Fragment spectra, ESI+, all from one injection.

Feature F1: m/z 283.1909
strong (>30%): 283.189 [C16H27O4+ precursor] 251.164 [C15H23O3+ (loss of CH4O)] 233.153 [C15H21O2+ (loss of CH6O2)] 209.153 [C13H21O2+ (loss of C3H6O2)] 205.158 [C14H21O+ (loss of C2H6O3)] 165.164 [C12H21+] 163.148 [C12H19+] 123.117 [C9H15+] 109.101 [C8H13+] 95.086 [C7H11+]
medium (5-30%): 265.215 265.179 [C16H25O3+ (loss of H2O)] 247.169 [C16H23O2+ (loss of 2 H2O)] 223.169 [C14H23O2+ (loss of C2H4O2)] 207.138 [C13H19O2+ (loss of C3H8O2)] 195.101 [C11H15O3+ (loss of C5H12O)] 191.143 [C13H19O+ (loss of C3H8O3)] 187.148 [C14H19+ (loss of C2H8O4)] 181.158 [C12H21O+] 181.086 [C10H13O3+] 177.164 [C13H21+] 177.091 167.106 [C10H15O2+] 157.049 [C7H9O4+] 153.091 [C9H13O2+] 151.148 [C11H19+] 149.132 [C11H17+] 149.096 [C10H13O+] 139.075 [C8H11O2+] 137.096 [C9H13O+] 135.117 [C10H15+] 135.080 [C9H11O+] 121.101 [C9H13+] 119.049 [C8H7O+] 107.086 [C8H11+] 97.101 [C7H13+]
Best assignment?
Likely formula C16H26O4 ([M+H]+, ion C16H27O4+). Confidence 0.87. Retention 10.3 min.

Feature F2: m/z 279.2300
strong (>30%): 279.231 [C18H31O2+ precursor]
medium (5-30%): 261.221 [C18H29O+ (loss of H2O)] 193.158 [C13H21O+ (loss of C5H10O)] 137.096 [C9H13O+]
weak (<5%): 261.184 243.211 [C18H27+ (loss of 2 H2O)] 235.205 [C16H27O+ (loss of C2H4O)] 223.122 222.120 221.190 [C15H25O+ (loss of C3H6O)] 219.174 [C15H23O+ (loss of C3H8O)] 203.179 [C15H23+ (loss of C3H8O2)] 195.138 [C12H19O2+ (loss of C6H12)] 191.143 [C13H19O+ (loss of C5H12O)] 179.143 [C12H19O+] 177.127 [C12H17O+] 173.132 165.164 [C12H21+] 165.127 [C11H17O+] 163.148 [C12H19+] 163.111 [C11H15O+] 151.148 [C11H19+] 151.112 [C10H15O+] 149.132 [C11H17+] 149.059 139.112 [C9H15O+] 137.132 [C10H17+] 135.117 [C10H15+] 123.117 [C9H15+] 123.080 [C8H11O+] 121.101 [C9H13+] 111.117 [C8H15+] 111.080 [C7H11O+] 109.101 [C8H13+] 107.086 [C8H11+] 95.086 [C7H11+]
What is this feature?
Composition C18H31O2+; not identified further. Confidence 1.00. Retention 10.4 min.

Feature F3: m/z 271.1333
strong (>30%): 271.133 [C17H19O3+ precursor] 149.060 [C9H9O2+]
medium (5-30%): 243.101 [C15H15O3+ (loss of C2H4)] 121.028 [C7H5O2+]
weak (<5%): 243.174
What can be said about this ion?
Likely formula C17H18O3 ([M+H]+, ion C17H19O3+). Class: Benzene and substituted derivatives. Confidence 0.99. Retention 11.0 min.
Candidates for C17H18O3 [M+H]+, with the chance of each: bis(4-ethoxyphenyl)methanone, CCOc1ccc(C(=O)c2ccc(OCC)cc2)cc1, p=0.59; bis(3-ethyl-4-hydroxyphenyl)methanone, CCc1cc(C(=O)c2ccc(O)c(CC)c2)ccc1O, p=0.03; none of these, p=0.38

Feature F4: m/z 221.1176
strong (>30%): 221.117 [C13H17O3+ precursor] 165.055 [C9H9O3+ (loss of C4H8)]
medium (5-30%): 179.107 [C11H15O2+ (loss of C2H2O)]
weak (<5%): 203.107 [C13H15O2+ (loss of H2O)] 193.122 [C12H17O2+ (loss of CO)] 175.112 [C12H15O+ (loss of CH2O2)] 161.096 137.060 [C8H9O2+ (loss of C5H8O)]
Which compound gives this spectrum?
Composition C13H17O3+; not identified further. Confidence 1.00. Retention 11.4 min.

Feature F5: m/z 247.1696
strong (>30%): 247.169 [C16H23O2+ precursor] 177.091 [C11H13O2+ (loss of C5H10)]
medium (5-30%): 229.159 [C16H21O+ (loss of H2O)] 203.143 [C14H19O+ (loss of C2H4O)] 201.127 [C14H17O+ (loss of C2H6O)] 191.107 [C12H15O2+ (loss of C4H8)] 149.060 [C9H9O2+ (loss of C7H14)] 125.096 [C8H13O+]
weak (<5%): 219.138 189.127 187.112 [C13H15O+ (loss of C3H8O)] 177.126 175.112 [C12H15O+ (loss of C4H8O)] 174.104 173.096 [C12H13O+ (loss of C4H10O)] 163.112 163.075 [C10H11O2+ (loss of C6H12)] 159.080 151.076 149.096 [C10H13O+ (loss of C6H10O)] 135.081 [C9H11O+] 121.065 107.086
Best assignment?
Composition C16H23O2+; not identified further. Confidence 1.00. Retention 12.2 min.

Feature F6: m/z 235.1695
strong (>30%): 235.169 [C15H23O2+ precursor]
medium (5-30%): 217.158 [C15H21O+ (loss of H2O)] 207.174 [C14H23O+ (loss of CO)] 193.122 [C12H17O2+ (loss of C3H6)] 179.106 [C11H15O2+ (loss of C4H8)] 175.112 [C12H15O+ (loss of C3H8O)] 165.091 [C10H13O2+ (loss of C5H10)] 161.096 [C11H13O+ (loss of C4H10O)] 151.075 [C9H11O2+ (loss of C6H12)] 137.060 [C8H9O2+ (loss of C7H14)] 123.044 [C7H7O2+] 97.101 [C7H13+]
weak (<5%): 217.195 193.158 [C13H21O+ (loss of C2H2O)] 189.164 [C14H21+ (loss of CH2O2)] 179.143 [C12H19O+ (loss of C3H4O)] 177.091 [C11H13O2+ (loss of C4H10)] 175.148 [C13H19+ (loss of C2H4O2)] 165.127 [C11H17O+ (loss of C4H6O)] 151.112 [C10H15O+ (loss of C5H8O)] 149.060 [C9H9O2+ (loss of C6H14)] 147.117 [C11H15+ (loss of C4H8O2)] 147.080 [C10H11O+ (loss of C5H12O)] 139.075 [C8H11O2+ (loss of C7H12)] 137.132 [C10H17+ (loss of C5H6O2)] 137.096 [C9H13O+ (loss of C6H10O)] 135.080 [C9H11O+] 133.101 [C10H13+] 133.065 [C9H9O+] 123.117 [C9H15+] 123.080 [C8H11O+] 121.101 [C9H13+] 119.086 [C9H11+] 113.060 [C6H9O2+] 111.117 [C8H15+] 109.101 [C8H13+]
Which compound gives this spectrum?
Likely formula C15H22O2 ([M+H]+, ion C15H23O2+). Confidence 0.94. Retention 12.7 min.

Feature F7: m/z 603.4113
strong (>30%): 277.216 [C18H29O2+] 233.189 [C16H25O+] 165.091 [C10H13O2+] 147.080 [C10H11O+] 133.086 [C6H13O3+] 121.065 [C8H9O+]
medium (5-30%): 177.126 177.112 [C8H17O4+] 163.111 149.096 135.080 119.049
weak (<5%): 275.236 259.206 209.117 [C12H17O3+] 193.122 191.106 159.116 135.116 131.070 123.080 121.101 119.085 109.101 98.984 95.086 93.070 91.054 [C7H7+]
What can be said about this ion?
Level 3: related to the [M+H]+ ion of Nonoxynol-9, CCCCCCCCCc1ccc(OCCOCCOCCOCCOCCOCCOCCOCCOCCO)cc1, with -CH2 (-14.0157 Da). So [M+H]+ of C32H58O10. Treat the relationship as a lead only. Retention 13.6 min.

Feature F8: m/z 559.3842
strong (>30%): 277.216 [C18H29O2+] 233.190 [C16H25O+] 165.091 [C10H13O2+] 133.086 [C6H13O3+] 121.065 [C8H9O+]
medium (5-30%): 259.205 209.117 [C12H17O3+] 177.112 [C8H17O4+] 149.096 147.080 [C10H11O+]
weak (<5%): 275.236 193.122 191.106 167.106 163.112 135.080 131.070 119.049 93.070
What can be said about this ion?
Level 3: related to the [M+H]+ ion of Nonoxynol-9, CCCCCCCCCc1ccc(OCCOCCOCCOCCOCCOCCOCCOCCOCCO)cc1, with -C3H6O (-58.0419 Da). So [M+H]+ of C30H54O9. Treat the relationship as a lead only. Retention 13.8 min.

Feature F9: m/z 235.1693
strong (>30%): 235.169 [C15H23O2+ precursor]
medium (5-30%): 217.158 [C15H21O+ (loss of H2O)] 207.174 [C14H23O+ (loss of CO)] 193.122 [C12H17O2+ (loss of C3H6)] 179.107 [C11H15O2+ (loss of C4H8)] 175.112 [C12H15O+ (loss of C3H8O)] 165.091 [C10H13O2+ (loss of C5H10)] 161.096 [C11H13O+ (loss of C4H10O)] 151.075 [C9H11O2+ (loss of C6H12)] 137.060 [C8H9O2+ (loss of C7H14)] 123.044 [C7H7O2+] 97.101 [C7H13+]
weak (<5%): 217.195 193.158 [C13H21O+ (loss of C2H2O)] 189.163 [C14H21+ (loss of CH2O2)] 177.127 [C12H17O+ (loss of C3H6O)] 175.148 [C13H19+ (loss of C2H4O2)] 165.128 [C11H17O+ (loss of C4H6O)] 151.148 [C11H19+ (loss of C4H4O2)] 151.112 [C10H15O+ (loss of C5H8O)] 147.117 [C11H15+ (loss of C4H8O2)] 147.080 [C10H11O+ (loss of C5H12O)] 139.075 [C8H11O2+ (loss of C7H12)] 137.132 [C10H17+ (loss of C5H6O2)] 137.096 [C9H13O+ (loss of C6H10O)] 135.080 [C9H11O+] 133.101 [C10H13+] 133.065 [C9H9O+] 125.060 [C7H9O2+] 123.117 [C9H15+] 123.080 [C8H11O+] 119.086 [C9H11+] 118.123 111.117 [C8H15+] 109.101 [C8H13+] 95.086 [C7H11+]
What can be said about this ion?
Likely formula C15H22O2 ([M+H]+, ion C15H23O2+). Confidence 0.93. Retention 13.9 min.

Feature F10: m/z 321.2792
strong (>30%): 321.278 [C21H37O2+ precursor] 137.096 [C9H13O+]
medium (5-30%): 303.268 [C21H35O+ (loss of H2O)] 261.221 [C18H29O+ (loss of C3H8O)] 235.205 [C16H27O+ (loss of C5H10O)] 193.158 [C13H21O+] 179.143 [C12H19O+] 177.127 [C12H17O+] 163.148 [C12H19+] 151.148 [C11H19+] 151.111 [C10H15O+] 149.132 [C11H17+] 139.112 [C9H15O+] 137.132 [C10H17+] 135.117 [C10H15+] 123.117 [C9H15+] 121.101 [C9H13+] 109.101 [C8H13+] 95.086 [C7H11+]
weak (<5%): 285.258 [C21H33+ (loss of 2 H2O)] 263.236 [C18H31O+ (loss of C3H6O)] 233.190 [C16H25O+ (loss of C5H12O)] 233.117 219.174 [C15H23O+] 207.174 [C14H23O+] 191.179 [C14H23+] 191.143 [C13H19O+] 165.127 [C11H17O+] 163.111 [C11H15O+] 125.096 [C8H13O+] 123.080 [C8H11O+] 111.117 [C8H15+] 111.080 [C7H11O+] 107.085 [C8H11+] 97.101 [C7H13+] 97.065 [C6H9O+]
Identity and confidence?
Likely formula C21H36O2 ([M+H]+, ion C21H37O2+). Confidence 0.76. Retention 15.5 min.

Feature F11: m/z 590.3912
strong (>30%): 277.216 [C18H29O2+] 103.039 [C4H7O3+]
medium (5-30%): 235.117 [C10H19O6+] 233.190 [C16H25O+] 209.117 [C12H17O3+] 165.091 [C10H13O2+] 147.080 [C10H11O+] 147.065 [C6H11O4+] 133.086 [C6H13O3+] 121.065 [C8H9O+]
weak (<5%): 590.389 [C30H56NO10+ precursor] 321.242 291.232 259.206 191.092
Identity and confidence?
Likely formula C30H52O10 ([M+NH4]+, ion C30H56NO10+). Class: Benzene and substituted derivatives. Confidence 0.98. Retention 15.6 min.
Candidates for C30H52O10 [M+NH4]+, with the chance of each: CC(C)(C)CC(C)(C)c1ccc(OCCOCCOCCOCCOCCOCCOCCOCC(=O)O)cc1 (in silico), p=0.20; CCCCCCCCc1ccc(OCCOCCOCCOCCOCCOCCOCCOCC(=O)O)cc1, p=0.08; none of these, p=0.72

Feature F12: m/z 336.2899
strong (>30%): 336.290 [C21H38NO2+ precursor] 116.107 [C6H14NO+]
medium (5-30%): 318.279 [C21H36NO+ (loss of H2O)] 98.097 [C6H12N+]
weak (<5%): 261.222
What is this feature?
Likely formula C21H37NO2 ([M+H]+, ion C21H38NO2+). Confidence 0.97. Retention 15.9 min.

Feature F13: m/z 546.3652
strong (>30%): 277.216 [C18H29O2+] 103.039 [C4H7O3+]
medium (5-30%): 235.118 [C10H19O6+] 233.190 [C16H25O+] 209.117 [C12H17O3+] 165.091 [C10H13O2+] 147.080 [C10H11O+] 147.065 [C6H11O4+] 133.086 [C6H13O3+] 121.065 [C8H9O+]
weak (<5%): 546.361 [C28H52NO9+ precursor] 417.212 [C20H33O9+] 321.242 291.232 191.092
Identity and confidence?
Likely formula C28H48O9 ([M+NH4]+, ion C28H52NO9+). Class: Benzene and substituted derivatives. Confidence 0.99. Retention 15.9 min.
Candidates for C28H48O9 [M+NH4]+, with the chance of each: CC(C)(C)CC(C)(C)c1ccc(OCCOCCOCCOCCOCCOCCOCC(=O)O)cc1 (in silico), p=0.21; none of these, p=0.79

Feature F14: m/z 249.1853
strong (>30%): 249.184 [C16H25O2+ precursor] 165.091 [C10H13O2+ (loss of C6H12)] 151.075 [C9H11O2+ (loss of C7H14)]
medium (5-30%): 231.174 [C16H23O+ (loss of H2O)] 179.106 [C11H15O2+ (loss of C5H10)] 175.111 [C12H15O+ (loss of C4H10O)] 161.096 [C11H13O+ (loss of C5H12O)] 149.096 [C10H13O+] 147.080 [C10H11O+] 135.080 [C9H11O+] 132.138 109.101 [C8H13+]
weak (<5%): 207.138 203.143 193.122 [C12H17O2+ (loss of C4H8)] 189.127 [C13H17O+ (loss of C3H8O)] 177.127 [C12H17O+ (loss of C4H8O)] 163.111 [C11H15O+ (loss of C5H10O)] 149.059 [C9H9O2+] 137.132 137.059 [C8H9O2+] 133.065 [C9H9O+] 127.112 123.117 [C9H15+] 123.080 [C8H11O+] 123.044 [C7H7O2+] 121.065 [C8H9O+] 119.049 [C8H7O+] 118.123 107.049 [C7H7O+] 95.086 [C7H11+] 95.049
Best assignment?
Likely formula C16H24O2 ([M+H]+, ion C16H25O2+). Class: Organooxygen compounds. Confidence 0.96. Retention 17.3 min.

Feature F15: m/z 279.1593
strong (>30%): 149.023 [C8H5O3+] 109.101 [C8H13+]
medium (5-30%): 261.255 261.221 251.257 233.227 223.168 [C14H23O2+ (loss of C2O2)] 209.152 195.139 [C12H19O2+ (loss of C4H4O2)] 181.122 [C11H17O2+ (loss of C5H6O2)] 177.163 [C13H21+] 177.127 [C12H17O+] 167.106 [C10H15O2+] 163.148 [C12H19+] 153.128 [C10H17O+] 153.090 [C9H13O2+] 151.149 [C11H19+] 151.111 [C10H15O+] 149.133 [C11H17+] 142.130 141.127 [C9H17O+] 139.112 [C9H15O+] 138.128 137.132 [C10H17+] 137.096 [C9H13O+] 135.117 [C10H15+] 128.115 127.112 [C8H15O+] 123.117 [C9H15+] 123.080 [C8H11O+] 121.101 [C9H13+] 111.116 [C8H15+] 111.081 [C7H11O+] 107.086 [C8H11+] 97.101 [C7H13+] 95.085 [C7H11+]
Identity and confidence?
Likely formula C16H22O4 ([M+H]+, ion C16H23O4+). Confidence 1.00. Retention 17.5 min.
Candidates for C16H22O4 [M+H]+, with the chance of each: Octyl hydrogen phthalate, CCCCCCCCOC(=O)c1ccccc1C(=O)O, p=0.17; Dibutyl phthalate, CCCCOC(=O)c1ccccc1C(=O)OCCCC, p=0.08; MEHP, CCCCC(CC)COC(=O)c1ccccc1C(=O)O, p=0.08; Diisobutyl phthalate, CC(C)COC(=O)c1ccccc1C(=O)OCC(C)C, p=0.06; none of these, p=0.61

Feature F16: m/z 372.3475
strong (>30%): 372.347 [C22H46NO3+ precursor] 267.268 [C18H35O+]
medium (5-30%): 354.337 [C22H44NO2+ (loss of H2O)]
weak (<5%): 336.327 106.086
Best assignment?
Likely formula C22H45NO3 ([M+H]+, ion C22H46NO3+). Confidence 0.71. Retention 19.3 min.

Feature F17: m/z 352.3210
strong (>30%): 352.321 [C22H42NO2+ precursor] 156.175 [C10H22N+] 128.143 [C8H18N+] 95.086 [C7H11+]
medium (5-30%): 335.294 [C22H39O2+ (loss of NH3)] 334.310 [C22H40NO+ (loss of H2O)] 317.284 [C22H37O+ (loss of H2O + NH3)] 224.200 [C14H26NO+] 210.185 [C13H24NO+] 196.169 [C12H22NO+] 149.132 [C11H17+] 142.159 [C9H20N+] 137.132 [C10H17+] 135.117 [C10H15+] 123.117 [C9H15+] 121.101 [C9H13+] 111.117 [C8H15+] 109.101 [C8H13+] 107.085 [C8H11+] 97.101 [C7H13+] 93.070 [C7H9+]
weak (<5%): 307.299 [C21H39O+ (loss of CH3NO)] 289.289 282.160 187.148 177.164 [C13H21+] 175.148 163.148 [C12H19+] 161.132 159.117 [C12H15+] 151.148 147.117 133.101 [C10H13+] 119.085 111.081 97.065
What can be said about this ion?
Composition C22H42NO2+; not identified further. Confidence 0.98. Retention 20.2 min.

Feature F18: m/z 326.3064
strong (>30%): 326.305 [C20H40NO2+ precursor] 298.310 [C19H40NO+ (loss of CO)]
medium (5-30%): 284.295 [C18H38NO+ (loss of C2H2O)]
weak (<5%): 291.268 284.259 281.284 273.258 270.243 256.227 242.211 228.195 123.117 111.117 109.101 97.101 95.086
Identity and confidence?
Composition C20H40NO2+; not identified further. Confidence 1.00. Retention 20.4 min.

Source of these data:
Species: Homo sapiens
Instrument: LTQ Orbitrap Velos
Time: 36 h
Material: primary lung fibroblasts
Treatment: mock infection (control)
Method: lipidomics LC-MS/MS, HSST3 column, positive mode
Title: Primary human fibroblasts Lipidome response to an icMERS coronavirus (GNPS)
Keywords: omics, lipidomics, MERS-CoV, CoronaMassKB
